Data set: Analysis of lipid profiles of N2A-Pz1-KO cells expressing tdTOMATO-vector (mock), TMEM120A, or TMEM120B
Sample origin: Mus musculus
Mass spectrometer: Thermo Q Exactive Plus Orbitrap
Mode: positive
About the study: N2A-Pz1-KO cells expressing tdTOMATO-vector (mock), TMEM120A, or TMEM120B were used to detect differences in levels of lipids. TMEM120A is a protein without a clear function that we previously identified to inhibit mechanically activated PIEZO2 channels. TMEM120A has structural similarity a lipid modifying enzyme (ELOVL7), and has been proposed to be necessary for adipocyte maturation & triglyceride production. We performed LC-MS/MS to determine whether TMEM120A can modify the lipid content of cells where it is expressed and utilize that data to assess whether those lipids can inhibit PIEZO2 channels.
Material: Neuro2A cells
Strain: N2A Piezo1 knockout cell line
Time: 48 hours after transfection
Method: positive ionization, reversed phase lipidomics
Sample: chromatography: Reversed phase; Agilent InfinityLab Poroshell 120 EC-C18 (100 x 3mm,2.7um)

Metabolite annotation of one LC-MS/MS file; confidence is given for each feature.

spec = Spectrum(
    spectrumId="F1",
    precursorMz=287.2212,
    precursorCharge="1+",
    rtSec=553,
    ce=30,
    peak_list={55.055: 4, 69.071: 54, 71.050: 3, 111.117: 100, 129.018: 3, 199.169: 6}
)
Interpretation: Best structure, with high confidence: 2,2,4-Trimethyl-1,3-pentadienol diisobutyrate, CC(C)C(=O)OCC(C)(C)C(OC(=O)C(C)C)C(C)C (C16H30O4, [M+H]+). Class: Carboxylic acids and derivatives. Confidence 0.93.
Structure candidates for C16H30O4 [M+H]+, most likely first: 2,2,4-Trimethyl-1,3-pentadienol diisobutyrate, CC(C)C(=O)OCC(C)(C)C(OC(=O)C(C)C)C(C)C: 0.93 | other: 0.07
Fragment ions: 69.071 C5H9+ | 111.117 C8H15+ | 199.169 C12H23O2+ (loss of C4H8O2)

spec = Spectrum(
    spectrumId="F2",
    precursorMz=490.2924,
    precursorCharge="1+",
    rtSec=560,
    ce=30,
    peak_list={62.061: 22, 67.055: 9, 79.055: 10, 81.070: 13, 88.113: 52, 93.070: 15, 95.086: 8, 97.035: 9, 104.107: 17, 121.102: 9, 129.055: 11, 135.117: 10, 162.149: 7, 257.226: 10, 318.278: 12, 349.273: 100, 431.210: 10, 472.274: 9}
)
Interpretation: LPE 19:3, C24H44NO7P, [M+H]+; lysophosphatidylethanolamine by its class-specific fragments.
Fragment ions: 62.061 C2H8NO+ | 67.055 C5H7+ | 79.055 C6H7+ | 81.070 C6H9+ | 88.113 C5H14N+ | 93.070 C7H9+ | 95.086 C7H11+ | 121.102 C9H13+ | 129.055 C6H9O3+ | 135.117 C10H15+ | 162.149 C8H20NO2+

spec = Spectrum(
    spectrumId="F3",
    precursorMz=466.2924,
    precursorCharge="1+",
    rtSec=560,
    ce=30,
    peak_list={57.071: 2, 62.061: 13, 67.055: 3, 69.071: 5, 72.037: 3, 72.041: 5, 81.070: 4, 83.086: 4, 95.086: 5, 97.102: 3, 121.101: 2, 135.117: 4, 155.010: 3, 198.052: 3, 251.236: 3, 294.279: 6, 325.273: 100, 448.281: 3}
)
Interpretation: lysophosphatidylethanolamine; LPE 17:1; C22H44NO7P; [M+H]+.
Fragment ions: 62.061 C2H8NO+ | 69.071 C5H9+ | 81.070 C6H9+ | 83.086 C6H11+ | 95.086 C7H11+

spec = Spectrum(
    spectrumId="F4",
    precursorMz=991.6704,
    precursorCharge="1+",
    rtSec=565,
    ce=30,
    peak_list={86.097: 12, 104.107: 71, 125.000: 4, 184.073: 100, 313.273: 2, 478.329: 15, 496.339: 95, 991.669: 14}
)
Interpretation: The ion is C48H101N2O14P2+. Confidence 0.98.
Fragment ions: 86.097 C5H12N+ | 104.107 C5H14NO+ | 125.000 C2H6O4P+ | 184.073 C5H15NO4P+ | 991.669 precursor

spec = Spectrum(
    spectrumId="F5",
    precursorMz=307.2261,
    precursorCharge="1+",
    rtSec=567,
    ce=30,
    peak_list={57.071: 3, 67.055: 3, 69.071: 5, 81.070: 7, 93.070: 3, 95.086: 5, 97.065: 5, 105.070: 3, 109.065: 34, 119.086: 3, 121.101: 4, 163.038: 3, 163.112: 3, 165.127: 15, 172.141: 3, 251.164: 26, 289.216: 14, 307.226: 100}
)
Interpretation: The ion is C19H31O3+. Confidence 1.00.
Structure candidates for C19H30O3 [M+H]+, most likely first: 9-(3-methyl-5-pentylfuran-2-yl)non-8-enoic acid, CCCCCc1cc(C)c(C=CCCCCCCC(=O)O)o1: 0.17 | other: 0.83
Fragment ions: 57.071 C4H9+ | 67.055 C5H7+ | 69.071 C5H9+ | 81.070 C6H9+ | 93.070 C7H9+ | 95.086 C7H11+ | 97.065 C6H9O+ | 105.070 C8H9+ | 109.065 C7H9O+ | 119.086 C9H11+ | 121.101 C9H13+ | 163.112 C11H15O+ | 165.127 C11H17O+ | 307.226 precursor

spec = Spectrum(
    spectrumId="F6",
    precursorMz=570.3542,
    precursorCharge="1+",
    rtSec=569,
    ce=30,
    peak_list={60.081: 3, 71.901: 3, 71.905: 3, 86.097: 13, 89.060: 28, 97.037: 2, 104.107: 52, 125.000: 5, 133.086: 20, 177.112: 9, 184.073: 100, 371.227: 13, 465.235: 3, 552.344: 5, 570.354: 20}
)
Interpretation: Fragments are those of a lysophosphatidylcholine. Mass fits LPC 22:5, C30H52NO7P, as [M+H]+. The chain is known only by its carbons and double bonds.
Fragment ions: 86.097 C5H12N+ | 104.107 C5H14NO+ | 125.000 C2H6O4P+ | 184.073 C5H15NO4P+ | 570.354 precursor

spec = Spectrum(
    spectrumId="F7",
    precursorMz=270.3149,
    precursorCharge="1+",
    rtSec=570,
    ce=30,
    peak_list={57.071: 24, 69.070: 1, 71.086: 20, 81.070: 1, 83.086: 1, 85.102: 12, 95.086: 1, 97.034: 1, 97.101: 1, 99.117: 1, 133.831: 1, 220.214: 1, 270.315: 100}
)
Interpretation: The ion is C18H40N+. Class: Organonitrogen compounds. Confidence 1.00.
Fragment ions: 57.071 C4H9+ | 71.086 C5H11+ | 85.102 C6H13+ | 270.315 precursor

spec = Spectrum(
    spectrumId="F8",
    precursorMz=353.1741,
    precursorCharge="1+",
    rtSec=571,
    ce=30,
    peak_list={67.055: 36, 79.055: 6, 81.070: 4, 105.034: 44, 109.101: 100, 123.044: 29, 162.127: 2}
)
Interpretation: Likely formula C22H24O4 ([M+H]+, ion C22H25O4+). Class: Benzene and substituted derivatives. Confidence 0.92.
Structure candidates for C22H24O4 [M+H]+, most likely first: [4-(benzoyloxymethyl)cyclohexyl]methyl benzoate, O=C(OCC1CCC(COC(=O)c2ccccc2)CC1)c1ccccc1: 0.21 | O=C(OCC1CCCCC1COC(=O)c1ccccc1)c1ccccc1 (in silico): 0.05 | [3-(benzoyloxymethyl)cyclohexyl]methyl benzoate, O=C(OCC1CCCC(COC(=O)c2ccccc2)C1)c1ccccc1: 0.04 | other: 0.70
Fragment ions: 67.055 C5H7+ | 79.055 C6H7+ | 105.034 C7H5O+ | 109.101 C8H13+ | 123.044 C7H7O2+

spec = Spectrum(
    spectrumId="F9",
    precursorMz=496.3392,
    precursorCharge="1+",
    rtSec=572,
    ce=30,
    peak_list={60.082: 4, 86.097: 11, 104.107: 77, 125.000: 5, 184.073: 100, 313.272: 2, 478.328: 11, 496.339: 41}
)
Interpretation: lysophosphatidylcholine; LPC 16:0; C24H50NO7P; [M+H]+. Branching and the place of the chain on the backbone are not determined.
Fragment ions: 60.082 C3H10N+ | 86.097 C5H12N+ | 104.107 C5H14NO+ | 125.000 C2H6O4P+ | 184.073 C5H15NO4P+ | 496.339 precursor

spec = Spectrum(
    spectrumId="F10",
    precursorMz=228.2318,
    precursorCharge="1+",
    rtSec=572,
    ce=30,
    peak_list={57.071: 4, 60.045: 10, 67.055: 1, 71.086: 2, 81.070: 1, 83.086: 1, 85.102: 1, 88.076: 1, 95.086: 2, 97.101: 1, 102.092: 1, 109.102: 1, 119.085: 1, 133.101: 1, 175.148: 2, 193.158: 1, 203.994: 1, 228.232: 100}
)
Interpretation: The ion is C14H30NO+. Confidence 0.99.
Structure candidates for C14H29NO [M+H]+, most likely first: N-dodecylacetamide, CCCCCCCCCCCCNC(C)=O: 0.13 | other: 0.87
Fragment ions: 57.071 C4H9+ | 60.045 C2H6NO+ | 67.055 C5H7+ | 71.086 C5H11+ | 81.070 C6H9+ | 83.086 C6H11+ | 85.102 C6H13+ | 88.076 C4H10NO+ | 95.086 C7H11+ | 97.101 C7H13+ | 102.092 C5H12NO+ | 109.102 C8H13+ | 228.232 precursor

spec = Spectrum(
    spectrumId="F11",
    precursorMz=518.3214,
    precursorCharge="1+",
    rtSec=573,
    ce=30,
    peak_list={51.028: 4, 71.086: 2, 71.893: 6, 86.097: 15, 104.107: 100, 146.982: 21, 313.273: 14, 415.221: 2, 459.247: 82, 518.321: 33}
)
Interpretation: LPC 16:0, C24H50NO7P, [M+Na]+ (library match).
Fragment ions: 86.097 C5H12N+ | 104.107 C5H14NO+ | 146.982 C2H5NaO4P+ | 518.321 precursor

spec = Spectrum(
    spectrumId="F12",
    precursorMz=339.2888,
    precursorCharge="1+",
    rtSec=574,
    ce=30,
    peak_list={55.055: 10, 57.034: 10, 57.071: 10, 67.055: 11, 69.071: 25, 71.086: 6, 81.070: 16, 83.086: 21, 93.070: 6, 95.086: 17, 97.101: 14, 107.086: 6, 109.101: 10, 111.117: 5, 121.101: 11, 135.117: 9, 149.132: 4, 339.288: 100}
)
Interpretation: The ion is C21H39O3+. Confidence 1.00.
Fragment ions: 55.055 C4H7+ | 57.034 C3H5O+ | 57.071 C4H9+ | 67.055 C5H7+ | 69.071 C5H9+ | 71.086 C5H11+ | 81.070 C6H9+ | 83.086 C6H11+ | 93.070 C7H9+ | 95.086 C7H11+ | 97.101 C7H13+ | 107.086 C8H11+ | 109.101 C8H13+ | 111.117 C8H15+ | 121.101 C9H13+ | 135.117 C10H15+ | 149.132 C11H17+ | 339.288 precursor

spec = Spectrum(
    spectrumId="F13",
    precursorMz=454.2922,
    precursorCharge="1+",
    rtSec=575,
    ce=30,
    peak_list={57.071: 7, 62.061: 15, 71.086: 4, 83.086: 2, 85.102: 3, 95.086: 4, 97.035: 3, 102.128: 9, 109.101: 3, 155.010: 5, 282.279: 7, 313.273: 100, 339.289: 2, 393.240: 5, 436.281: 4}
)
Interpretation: Fragments are those of a lysophosphatidylethanolamine. Mass fits LPE 16:0, C21H44NO7P, as [M+H]+.
Fragment ions: 57.071 C4H9+ | 62.061 C2H8NO+ | 71.086 C5H11+ | 102.128 C6H16N+ | 155.010 C3H8O5P+ | 393.240 C19H38O6P+ (loss of C2H7NO)

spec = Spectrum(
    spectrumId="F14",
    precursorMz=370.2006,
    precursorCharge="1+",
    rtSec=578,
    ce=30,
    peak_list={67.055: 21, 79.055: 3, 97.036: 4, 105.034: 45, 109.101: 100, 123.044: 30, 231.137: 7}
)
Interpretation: The ion is C22H28NO4+. Confidence 1.00.
Fragment ions: 67.055 C5H7+ | 105.034 C7H5O+ | 109.101 C8H13+ | 123.044 C7H7O2+

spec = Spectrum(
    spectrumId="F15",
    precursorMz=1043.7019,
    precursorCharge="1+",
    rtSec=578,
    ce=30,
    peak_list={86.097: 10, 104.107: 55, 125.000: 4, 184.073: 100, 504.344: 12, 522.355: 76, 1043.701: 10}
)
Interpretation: The ion is C52H105N2O14P2+. Confidence 0.99.
Fragment ions: 86.097 C5H12N+ | 104.107 C5H14NO+ | 184.073 C5H15NO4P+ | 1043.701 precursor

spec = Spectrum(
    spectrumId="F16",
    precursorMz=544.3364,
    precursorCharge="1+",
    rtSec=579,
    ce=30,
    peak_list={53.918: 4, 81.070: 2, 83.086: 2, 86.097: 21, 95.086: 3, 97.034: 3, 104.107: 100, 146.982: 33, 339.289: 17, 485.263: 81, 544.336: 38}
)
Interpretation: [M+Na]+ of LPC 18:1, C26H52NO7P; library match, given at the level the spectrum supports. Double-bond position and branching are not determined.
Fragment ions: 81.070 C6H9+ | 83.086 C6H11+ | 86.097 C5H12N+ | 95.086 C7H11+ | 104.107 C5H14NO+ | 146.982 C2H5NaO4P+ | 339.289 C19H40NaO3+ | 544.336 precursor

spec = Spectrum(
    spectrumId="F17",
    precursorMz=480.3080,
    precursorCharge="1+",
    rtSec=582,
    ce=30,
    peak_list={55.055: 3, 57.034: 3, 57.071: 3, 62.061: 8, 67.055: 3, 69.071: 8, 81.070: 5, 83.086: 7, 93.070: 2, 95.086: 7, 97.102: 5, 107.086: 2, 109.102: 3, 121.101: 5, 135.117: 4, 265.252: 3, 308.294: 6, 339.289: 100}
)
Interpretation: Lipid: LPE 18:1 (C23H46NO7P, [M+H]+). Double-bond position and branching are not determined.
Fragment ions: 62.061 C2H8NO+ | 69.071 C5H9+ | 81.070 C6H9+ | 83.086 C6H11+ | 95.086 C7H11+ | 97.102 C7H13+ | 121.101 C9H13+

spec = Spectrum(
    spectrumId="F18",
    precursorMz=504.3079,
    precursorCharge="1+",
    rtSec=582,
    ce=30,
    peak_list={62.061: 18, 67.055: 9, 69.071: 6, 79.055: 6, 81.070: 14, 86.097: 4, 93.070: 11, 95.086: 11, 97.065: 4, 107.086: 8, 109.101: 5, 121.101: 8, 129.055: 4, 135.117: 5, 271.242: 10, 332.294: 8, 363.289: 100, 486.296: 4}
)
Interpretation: Level 3: LPE 20:3 | C25H46NO7P | [M+H]+. Double-bond position and branching are not determined.
Fragment ions: 62.061 C2H8NO+ | 67.055 C5H7+ | 69.071 C5H9+ | 79.055 C6H7+ | 81.070 C6H9+ | 93.070 C7H9+ | 95.086 C7H11+ | 97.065 C6H9O+ | 107.086 C8H11+ | 109.101 C8H13+ | 121.101 C9H13+ | 129.055 C6H9O3+ | 135.117 C10H15+

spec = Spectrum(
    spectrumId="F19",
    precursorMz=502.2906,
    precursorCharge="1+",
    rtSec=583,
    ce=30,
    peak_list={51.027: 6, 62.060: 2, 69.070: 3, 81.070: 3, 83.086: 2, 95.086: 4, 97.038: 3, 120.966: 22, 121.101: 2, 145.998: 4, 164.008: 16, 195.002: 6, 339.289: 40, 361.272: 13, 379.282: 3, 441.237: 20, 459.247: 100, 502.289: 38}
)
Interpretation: Lipid LPE 18:1 (C23H46NO7P, [M+Na]+), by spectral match.
Fragment ions: 145.998 C2H6NNaO3P+ | 164.008 C2H8NNaO4P+ | 195.002 C3H9NaO6P+ | 339.289 C19H40NaO3+ | 361.272 C21H38NaO3+ | 502.289 precursor

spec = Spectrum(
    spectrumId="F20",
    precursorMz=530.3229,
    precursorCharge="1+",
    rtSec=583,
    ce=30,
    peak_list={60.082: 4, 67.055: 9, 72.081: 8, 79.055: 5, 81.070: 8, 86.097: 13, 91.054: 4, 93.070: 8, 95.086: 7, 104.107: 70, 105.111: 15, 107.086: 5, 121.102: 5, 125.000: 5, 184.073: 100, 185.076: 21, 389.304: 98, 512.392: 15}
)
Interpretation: The ion is C27H49NO7P+. Confidence 0.92.
Fragment ions: 60.082 C3H10N+ | 67.055 C5H7+ | 72.081 C4H10N+ | 79.055 C6H7+ | 81.070 C6H9+ | 86.097 C5H12N+ | 91.054 C7H7+ | 93.070 C7H9+ | 95.086 C7H11+ | 104.107 C5H14NO+ | 107.086 C8H11+ | 121.102 C9H13+ | 125.000 C2H6O4P+ | 184.073 C5H15NO4P+

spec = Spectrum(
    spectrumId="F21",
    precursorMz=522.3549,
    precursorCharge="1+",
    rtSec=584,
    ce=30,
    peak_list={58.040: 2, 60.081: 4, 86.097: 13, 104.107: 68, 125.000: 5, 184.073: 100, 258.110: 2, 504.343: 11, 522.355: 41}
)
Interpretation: Lipid: LPC 18:1 (C26H52NO7P, [M+H]+).
Fragment ions: 86.097 C5H12N+ | 104.107 C5H14NO+ | 125.000 C2H6O4P+ | 184.073 C5H15NO4P+ | 522.355 precursor

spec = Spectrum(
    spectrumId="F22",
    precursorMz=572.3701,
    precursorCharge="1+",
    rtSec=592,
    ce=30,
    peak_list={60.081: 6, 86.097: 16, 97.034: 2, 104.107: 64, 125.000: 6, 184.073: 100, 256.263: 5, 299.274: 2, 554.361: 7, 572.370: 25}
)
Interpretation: Level 3: LPC 22:4 | C30H54NO7P | [M+H]+. The chain is known only by its carbons and double bonds.
Fragment ions: 60.081 C3H10N+ | 86.097 C5H12N+ | 104.107 C5H14NO+ | 125.000 C2H6O4P+ | 184.073 C5H15NO4P+ | 554.361 C30H53NO6P+ (loss of H2O) | 572.370 precursor

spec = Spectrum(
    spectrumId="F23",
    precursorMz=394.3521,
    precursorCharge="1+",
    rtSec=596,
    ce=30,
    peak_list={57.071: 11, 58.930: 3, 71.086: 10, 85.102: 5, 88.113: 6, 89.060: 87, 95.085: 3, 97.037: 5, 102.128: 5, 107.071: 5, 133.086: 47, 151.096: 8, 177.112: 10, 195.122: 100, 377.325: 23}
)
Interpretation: Likely formula C21H44O5 ([M+NH4]+, ion C21H48NO5+). Class: Organooxygen compounds. Confidence 0.97.
Structure candidates for C21H44O5 [M+NH4]+, most likely first: 2-[2-[2-(2-tridecoxyethoxy)ethoxy]ethoxy]ethanol, CCCCCCCCCCCCCOCCOCCOCCOCCO: 0.30 | 2-[2-[2-[2-(11-methyldodecoxy)ethoxy]ethoxy]ethoxy]ethanol, CC(C)CCCCCCCCCCOCCOCCOCCOCCO: 0.05 | other: 0.65
Fragment ions: 57.071 C4H9+ | 71.086 C5H11+ | 85.102 C6H13+ | 107.071 C4H11O3+ | 195.122 C8H19O5+

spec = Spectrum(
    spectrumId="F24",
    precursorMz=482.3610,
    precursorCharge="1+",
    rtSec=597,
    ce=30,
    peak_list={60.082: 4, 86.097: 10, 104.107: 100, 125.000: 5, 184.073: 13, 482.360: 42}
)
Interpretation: LPC O-16:0, C24H52NO6P, [M+H]+ (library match).
Fragment ions: 60.082 C3H10N+ | 86.097 C5H12N+ | 104.107 C5H14NO+ | 125.000 C2H6O4P+ | 184.073 C5H15NO4P+ | 482.360 precursor

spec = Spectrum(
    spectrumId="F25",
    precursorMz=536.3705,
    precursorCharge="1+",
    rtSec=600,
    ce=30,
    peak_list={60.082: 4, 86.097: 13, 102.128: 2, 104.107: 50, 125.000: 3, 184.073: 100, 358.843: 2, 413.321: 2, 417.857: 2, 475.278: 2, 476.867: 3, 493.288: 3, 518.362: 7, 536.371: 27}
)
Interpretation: [M+H]+ of LPC 19:1, C27H54NO7P (rule-based lipid annotation).
Fragment ions: 60.082 C3H10N+ | 86.097 C5H12N+ | 104.107 C5H14NO+ | 184.073 C5H15NO4P+ | 518.362 C27H53NO6P+ (loss of H2O) | 536.371 precursor

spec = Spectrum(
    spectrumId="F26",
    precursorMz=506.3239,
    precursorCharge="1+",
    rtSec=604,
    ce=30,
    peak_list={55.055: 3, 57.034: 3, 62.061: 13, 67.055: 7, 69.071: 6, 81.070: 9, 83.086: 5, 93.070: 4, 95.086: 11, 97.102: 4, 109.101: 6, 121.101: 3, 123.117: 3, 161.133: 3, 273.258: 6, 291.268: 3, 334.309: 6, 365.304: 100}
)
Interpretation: Fragments are those of a lysophosphatidylethanolamine. Mass fits LPE 20:2, C25H48NO7P, as [M+H]+. Double-bond position and branching are not determined.
Fragment ions: 62.061 C2H8NO+ | 67.055 C5H7+ | 69.071 C5H9+ | 81.070 C6H9+ | 83.086 C6H11+ | 93.070 C7H9+ | 95.086 C7H11+ | 97.102 C7H13+ | 109.101 C8H13+ | 273.258 C20H33+

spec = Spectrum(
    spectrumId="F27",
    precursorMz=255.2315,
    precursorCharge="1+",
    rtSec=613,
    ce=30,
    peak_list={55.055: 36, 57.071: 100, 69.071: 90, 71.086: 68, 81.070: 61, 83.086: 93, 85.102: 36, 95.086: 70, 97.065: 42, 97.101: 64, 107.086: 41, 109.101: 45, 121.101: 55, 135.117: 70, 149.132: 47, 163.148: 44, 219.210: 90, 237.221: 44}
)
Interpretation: The ion is C16H31O2+. Confidence 1.00.
Fragment ions: 55.055 C4H7+ | 57.071 C4H9+ | 69.071 C5H9+ | 71.086 C5H11+ | 81.070 C6H9+ | 83.086 C6H11+ | 85.102 C6H13+ | 95.086 C7H11+ | 97.065 C6H9O+ | 97.101 C7H13+ | 107.086 C8H11+ | 109.101 C8H13+ | 121.101 C9H13+ | 135.117 C10H15+

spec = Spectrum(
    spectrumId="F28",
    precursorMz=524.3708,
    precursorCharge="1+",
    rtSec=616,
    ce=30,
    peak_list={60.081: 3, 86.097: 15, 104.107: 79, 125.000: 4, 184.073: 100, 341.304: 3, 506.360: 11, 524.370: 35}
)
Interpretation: lysophosphatidylcholine; LPC 18:0; C26H54NO7P; [M+H]+.
Fragment ions: 86.097 C5H12N+ | 104.107 C5H14NO+ | 125.000 C2H6O4P+ | 184.073 C5H15NO4P+ | 524.370 precursor

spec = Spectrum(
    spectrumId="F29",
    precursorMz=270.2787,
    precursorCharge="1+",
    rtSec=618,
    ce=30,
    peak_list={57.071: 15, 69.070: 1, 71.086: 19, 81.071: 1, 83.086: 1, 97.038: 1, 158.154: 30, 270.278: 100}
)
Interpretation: Likely formula C17H35NO ([M+H]+, ion C17H36NO+). Confidence 0.97.
Structure candidates for C17H35NO [M+H]+, most likely first: N,N-bis(2-ethylhexyl)formamide, CCCCC(CC)CN(C=O)CC(CC)CCCC: 0.28 | N,N-dioctylformamide, CCCCCCCCN(C=O)CCCCCCCC: 0.06 | N-octylnonanamide, CCCCCCCCNC(=O)CCCCCCCC: 0.04 | other: 0.62
Fragment ions: 57.071 C4H9+ | 71.086 C5H11+ | 158.154 C9H20NO+ | 270.278 precursor
